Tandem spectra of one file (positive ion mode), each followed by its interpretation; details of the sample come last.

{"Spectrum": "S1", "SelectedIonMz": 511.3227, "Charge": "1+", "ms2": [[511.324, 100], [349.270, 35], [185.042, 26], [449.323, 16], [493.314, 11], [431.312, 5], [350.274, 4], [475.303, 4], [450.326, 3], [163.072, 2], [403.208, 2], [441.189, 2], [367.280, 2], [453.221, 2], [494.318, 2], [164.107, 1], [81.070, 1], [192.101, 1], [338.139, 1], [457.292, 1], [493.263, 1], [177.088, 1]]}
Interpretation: Main product ions: 349.270 C20H38NaO3+, 185.042 C6H10NaO5+. C26H48NaO8+; most likely C26H48O8 as [M+Na]+. No structure assigned. (p = 0.94). RT = 283 s

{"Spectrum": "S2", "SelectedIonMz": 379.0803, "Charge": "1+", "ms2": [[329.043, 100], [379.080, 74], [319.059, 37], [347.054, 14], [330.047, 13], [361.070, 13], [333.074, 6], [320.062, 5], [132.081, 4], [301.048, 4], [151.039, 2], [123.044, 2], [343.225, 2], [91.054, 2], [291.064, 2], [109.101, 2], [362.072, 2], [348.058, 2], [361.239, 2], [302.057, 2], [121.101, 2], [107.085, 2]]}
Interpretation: Best ion formula, uncertain: C21H15O7+. (p = 0.78). RT = 284 s

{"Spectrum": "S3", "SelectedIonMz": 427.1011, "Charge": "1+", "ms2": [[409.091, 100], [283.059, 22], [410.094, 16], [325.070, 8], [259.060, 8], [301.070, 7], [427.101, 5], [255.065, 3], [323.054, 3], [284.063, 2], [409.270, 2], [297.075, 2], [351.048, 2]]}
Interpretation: Composition C22H19O9+; not identified further. (p = 0.99). RT = 288 s

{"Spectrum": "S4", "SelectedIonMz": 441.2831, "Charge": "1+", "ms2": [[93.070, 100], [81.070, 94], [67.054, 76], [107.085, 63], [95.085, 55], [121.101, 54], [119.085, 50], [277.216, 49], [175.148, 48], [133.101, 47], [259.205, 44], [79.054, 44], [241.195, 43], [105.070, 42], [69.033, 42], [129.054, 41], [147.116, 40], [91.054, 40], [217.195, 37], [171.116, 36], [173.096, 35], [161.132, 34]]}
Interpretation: C24H41O7+; most likely C24H40O7 as [M+H]+. No structure assigned. (p = 0.78). RT = 290 s

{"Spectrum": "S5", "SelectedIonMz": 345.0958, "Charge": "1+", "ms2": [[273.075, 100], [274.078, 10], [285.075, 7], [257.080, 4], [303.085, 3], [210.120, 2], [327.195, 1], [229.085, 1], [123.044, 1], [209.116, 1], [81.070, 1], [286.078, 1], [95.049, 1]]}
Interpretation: Main product ions: 285.075 C16H13O5+, 273.075 C15H13O5+. C18H17O7+; most likely C18H16O7 as [M+H]+. No structure assigned. (p = 0.87). RT = 292 s

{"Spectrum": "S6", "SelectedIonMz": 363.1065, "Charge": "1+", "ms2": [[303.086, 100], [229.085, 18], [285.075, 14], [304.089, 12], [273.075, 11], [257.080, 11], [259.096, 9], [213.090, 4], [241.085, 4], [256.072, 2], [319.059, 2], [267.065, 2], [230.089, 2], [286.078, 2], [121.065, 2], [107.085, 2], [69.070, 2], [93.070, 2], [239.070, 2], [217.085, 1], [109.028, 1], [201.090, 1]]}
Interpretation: Main product ions: 303.086 C16H15O6+, 285.075 C16H13O5+, 229.085 C14H13O3+. C18H19O8+; most likely C18H18O8 as [M+H]+. No structure assigned. (p = 1.00). RT = 293 s.
Candidates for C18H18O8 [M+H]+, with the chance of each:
COc1cc(O)c(Oc2cc(C)cc(O)c2C(=O)O)c(COC(C)=O)c1 (in silico) (9%)
COc1cc(O)c(Oc2cc(C)cc(OC(C)=O)c2C(=O)O)c(CO)c1 (in silico) (5%)
not listed (86%)

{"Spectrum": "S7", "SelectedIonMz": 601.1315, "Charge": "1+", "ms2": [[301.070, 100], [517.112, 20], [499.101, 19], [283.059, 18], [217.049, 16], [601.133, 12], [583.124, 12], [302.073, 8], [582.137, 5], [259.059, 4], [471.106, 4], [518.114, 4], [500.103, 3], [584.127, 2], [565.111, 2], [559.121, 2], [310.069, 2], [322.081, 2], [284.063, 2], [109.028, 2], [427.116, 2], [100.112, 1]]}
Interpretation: Assigned ions: 517.112 C28H21O10+, 499.101 C28H19O9+, 301.070 C16H13O6+. Composition C32H25O12+; not identified further. (p = 0.94). RT = 294 s

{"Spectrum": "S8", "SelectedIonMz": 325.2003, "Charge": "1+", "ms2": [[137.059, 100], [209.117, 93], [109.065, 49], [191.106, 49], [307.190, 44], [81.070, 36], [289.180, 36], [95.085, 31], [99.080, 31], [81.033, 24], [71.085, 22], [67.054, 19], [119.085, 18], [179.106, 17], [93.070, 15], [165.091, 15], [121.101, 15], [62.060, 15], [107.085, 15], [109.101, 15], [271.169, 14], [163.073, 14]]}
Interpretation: Fragments: 209.117 C12H17O3+, 137.059 C8H9O2+, 109.065 C7H9O+. Composition C18H29O5+; not identified further. (p = 0.93). RT = 297 s

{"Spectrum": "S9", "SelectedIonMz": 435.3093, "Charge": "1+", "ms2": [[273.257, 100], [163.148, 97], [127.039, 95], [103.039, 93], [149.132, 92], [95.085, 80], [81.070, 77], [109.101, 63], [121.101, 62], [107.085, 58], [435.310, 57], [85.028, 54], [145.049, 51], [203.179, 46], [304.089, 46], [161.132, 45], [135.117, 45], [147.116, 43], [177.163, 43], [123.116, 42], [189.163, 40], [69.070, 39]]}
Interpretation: Fragment formulas: 273.257 C20H33+, 163.148 C12H19+, 149.132 C11H17+, 127.039 C6H7O3+, 103.039 C4H7O3+, 95.085 C7H11+. Composition C26H43O5+; not identified further. Likely class: Prenol lipids. (p = 0.95). RT = 299 s

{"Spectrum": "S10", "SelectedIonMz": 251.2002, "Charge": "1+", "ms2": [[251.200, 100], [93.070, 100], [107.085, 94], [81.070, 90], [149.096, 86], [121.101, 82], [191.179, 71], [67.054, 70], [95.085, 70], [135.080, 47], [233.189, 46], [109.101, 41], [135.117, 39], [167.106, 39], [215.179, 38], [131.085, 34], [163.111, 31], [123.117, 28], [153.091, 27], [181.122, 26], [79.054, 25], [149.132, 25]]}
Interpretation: Main product ions: 149.096 C10H13O+, 107.085 C8H11+, 93.070 C7H9+, 81.070 C6H9+. Composition C16H27O2+; not identified further. Likely class: Fatty Acyls. (p = 1.00). RT = 300 s

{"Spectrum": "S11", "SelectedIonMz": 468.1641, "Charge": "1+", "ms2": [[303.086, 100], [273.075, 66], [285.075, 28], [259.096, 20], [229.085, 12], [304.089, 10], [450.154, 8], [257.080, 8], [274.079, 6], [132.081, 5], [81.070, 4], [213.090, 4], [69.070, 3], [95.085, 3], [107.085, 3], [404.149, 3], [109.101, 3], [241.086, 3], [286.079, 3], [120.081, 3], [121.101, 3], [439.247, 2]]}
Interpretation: Main product ions: 303.086 C16H15O6+, 285.075 C16H13O5+, 273.075 C15H13O5+. Composition C25H26NO8+; not identified further. (p = 0.99). RT = 300 s

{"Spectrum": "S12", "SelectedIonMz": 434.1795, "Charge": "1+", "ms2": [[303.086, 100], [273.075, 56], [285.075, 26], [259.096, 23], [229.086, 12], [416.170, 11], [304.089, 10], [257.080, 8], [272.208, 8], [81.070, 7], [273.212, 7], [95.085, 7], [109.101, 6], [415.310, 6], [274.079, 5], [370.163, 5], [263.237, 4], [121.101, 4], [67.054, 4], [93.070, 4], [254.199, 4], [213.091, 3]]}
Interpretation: C22H28NO8+; most likely C22H27NO8 as [M+H]+. No structure assigned. (p = 0.97). RT = 306 s

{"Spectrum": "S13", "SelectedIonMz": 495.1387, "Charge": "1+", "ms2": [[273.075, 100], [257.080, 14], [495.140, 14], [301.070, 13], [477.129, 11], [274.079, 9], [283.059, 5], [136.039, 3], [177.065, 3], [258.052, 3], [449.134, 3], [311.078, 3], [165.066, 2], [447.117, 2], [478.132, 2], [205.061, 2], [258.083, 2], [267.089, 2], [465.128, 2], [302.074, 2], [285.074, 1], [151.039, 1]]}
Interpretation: Assigned ions: 301.070 C16H13O6+, 273.075 C15H13O5+, 257.080 C15H13O4+. Precursor ion composition C25H23N2O9+; no structure assigned. RT = 308 s

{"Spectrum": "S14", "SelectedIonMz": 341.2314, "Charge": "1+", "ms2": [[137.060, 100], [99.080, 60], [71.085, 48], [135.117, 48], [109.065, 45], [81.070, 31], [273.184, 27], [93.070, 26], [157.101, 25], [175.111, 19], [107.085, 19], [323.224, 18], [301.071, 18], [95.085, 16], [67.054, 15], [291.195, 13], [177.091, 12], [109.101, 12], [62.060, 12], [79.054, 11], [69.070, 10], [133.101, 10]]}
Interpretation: Assigned ions: 137.060 C8H9O2+, 135.117 C10H15+, 109.065 C7H9O+, 99.080 C6H11O+, 81.070 C6H9+, 71.085 C5H11+. Composition C19H33O5+; not identified further. (p = 1.00). RT = 311 s

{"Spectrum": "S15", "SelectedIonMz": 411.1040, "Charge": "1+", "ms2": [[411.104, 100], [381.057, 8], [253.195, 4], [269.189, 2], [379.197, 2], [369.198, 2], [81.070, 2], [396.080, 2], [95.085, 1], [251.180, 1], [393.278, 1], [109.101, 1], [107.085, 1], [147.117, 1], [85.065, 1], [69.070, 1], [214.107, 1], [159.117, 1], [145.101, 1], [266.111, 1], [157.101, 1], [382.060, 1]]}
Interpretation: Fragment formulas: 381.057 C18H14NaO8+, 81.070 C6H9+. C20H20NaO8+; most likely C20H20O8 as [M+Na]+. No structure assigned. (p = 0.96). RT = 312 s

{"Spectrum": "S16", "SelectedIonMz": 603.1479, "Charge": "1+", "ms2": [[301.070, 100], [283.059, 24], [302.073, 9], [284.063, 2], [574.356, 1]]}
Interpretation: Main product ions: 301.070 C16H13O6+, 283.059 C16H11O5+. Composition C32H27O12+; not identified further. (p = 0.98). RT = 323 s

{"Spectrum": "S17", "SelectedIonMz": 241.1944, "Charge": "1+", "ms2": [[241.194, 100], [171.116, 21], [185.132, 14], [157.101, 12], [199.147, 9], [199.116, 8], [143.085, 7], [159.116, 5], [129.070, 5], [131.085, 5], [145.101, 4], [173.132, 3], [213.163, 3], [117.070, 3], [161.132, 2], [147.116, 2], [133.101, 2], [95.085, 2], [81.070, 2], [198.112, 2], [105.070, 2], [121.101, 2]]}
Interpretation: Peaks explained: 199.147 C15H19+, 185.132 C14H17+, 171.116 C13H15+, 157.101 C12H13+. Composition C18H25+; not identified further. (p = 1.00). RT = 324 s

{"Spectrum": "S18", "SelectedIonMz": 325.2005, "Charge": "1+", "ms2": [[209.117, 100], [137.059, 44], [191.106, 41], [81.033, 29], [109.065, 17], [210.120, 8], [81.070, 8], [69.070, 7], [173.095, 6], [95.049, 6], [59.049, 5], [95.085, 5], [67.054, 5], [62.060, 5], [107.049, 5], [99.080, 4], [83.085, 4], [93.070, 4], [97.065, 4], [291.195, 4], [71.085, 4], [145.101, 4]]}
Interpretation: Peaks explained: 209.117 C12H17O3+, 191.106 C12H15O2+, 137.059 C8H9O2+. Composition C18H29O5+; not identified further. (p = 0.93). RT = 327 s

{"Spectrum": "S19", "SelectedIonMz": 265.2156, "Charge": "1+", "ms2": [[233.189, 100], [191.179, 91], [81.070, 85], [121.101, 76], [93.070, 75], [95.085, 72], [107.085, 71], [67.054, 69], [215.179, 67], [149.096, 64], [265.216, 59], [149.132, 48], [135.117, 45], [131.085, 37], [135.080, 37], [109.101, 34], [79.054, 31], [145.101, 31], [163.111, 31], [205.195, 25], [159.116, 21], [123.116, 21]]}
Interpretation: Fragment formulas: 233.189 C16H25O+, 191.179 C14H23+, 93.070 C7H9+, 81.070 C6H9+. Composition C17H29O2+; not identified further. (p = 1.00). RT = 343 s

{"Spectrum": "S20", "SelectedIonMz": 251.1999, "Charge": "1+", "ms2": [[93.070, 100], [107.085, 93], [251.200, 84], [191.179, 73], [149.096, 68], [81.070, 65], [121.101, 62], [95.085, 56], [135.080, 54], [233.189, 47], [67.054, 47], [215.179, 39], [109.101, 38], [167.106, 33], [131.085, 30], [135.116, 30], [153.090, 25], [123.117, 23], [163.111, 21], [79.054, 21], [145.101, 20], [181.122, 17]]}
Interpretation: Peaks explained: 107.085 C8H11+, 93.070 C7H9+. C16H27O2+; most likely C16H26O2 as [M+H]+. No structure assigned. Likely class: Fatty Acyls. (p = 0.70). RT = 343 s

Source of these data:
Species: Alternaria
Instrument: Q Exactive
Material: fungal culture extract
Extract: ethyl acetate
Time: 3 weeks
Method: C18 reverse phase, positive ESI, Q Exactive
Dataset: Chemical and Genetic Fungal Diversity
